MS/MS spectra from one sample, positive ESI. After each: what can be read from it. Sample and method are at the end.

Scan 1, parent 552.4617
76.0394 [1.000] <C2H6NO2+>
81.0699 [0.161] <C6H9+>
83.0855 [0.182] <C6H11+>
97.1010 [0.146] <C7H13+>
121.1009 [0.255]
135.1165 [0.219] <C10H15+>
219.2103 [0.173] <C16H27+>
237.2208 [0.315] <C16H29O+>
312.2522 [0.765] <C18H34NO3+>
330.2630 [0.167] <C18H36NO4+>
Composition C33H62NO5+; not identified further. Class: Carboxylic acids and derivatives. (p = 1.00). RT = 11.6 min

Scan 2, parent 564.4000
105.0696 [0.734] <C8H9+>
119.0854 [1.000] <C9H11+>
121.1009 [0.643]
143.0853 [0.595] <C11H11+>
145.1009 [0.665]
157.1011 [0.773] <C12H13+>
171.1163 [0.548] <C13H15+>
183.1164 [0.576] <C14H15+>
207.1165 [0.654] <C16H15+>
249.1635 [0.717] <C19H21+>
Best formula C29H58NO7P as [M+H]+; not identified further. RT = 11.6 min

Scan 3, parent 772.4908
86.0964 [0.130] <C5H12N+>
91.0574 [0.042]
124.9996 [0.067] <C2H6O4P+>
167.0552 [0.087]
184.0730 [1.000] <C5H15NO4P+>
221.0839 [0.067]
225.0426 [0.127]
239.0945 [0.195] <C15H13NO2+•>
295.1022 [0.053]
299.0608 [0.109]
Lipid: PC 36:9 (C44H70NO8P, [M+H]+). Only the total of carbons and double bonds is known. RT = 11.7 min

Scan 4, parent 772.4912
86.0964 [0.135] <C5H12N+>
124.9996 [0.066] <C2H6O4P+>
167.0551 [0.059]
184.0731 [1.000] <C5H15NO4P+>
221.0839 [0.044]
225.0428 [0.091]
239.0945 [0.134] <C15H13NO2+•>
299.0608 [0.076]
Fragments are those of a phosphatidylcholine. Mass fits PC 36:9, C44H70NO8P, as [M+H]+. RT = 11.8 min

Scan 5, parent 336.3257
81.0699 [0.837] <C6H9+>
83.0855 [0.540] <C6H11+>
95.0854 [1.000] <C7H11+>
97.1011 [0.421] <C7H13+>
109.1010 [0.583] <C8H13+>
121.1009 [0.293]
123.1166 [0.311] <C9H15+>
301.2876 [0.395] <C22H37+ (H2O + NH3 lost)>
319.2988 [0.828] <C22H39O+ (NH3 lost)>
336.3259 [0.430] <C22H42NO+ precursor>
Composition C22H42NO+; not identified further. (p = 0.99). RT = 11.9 min
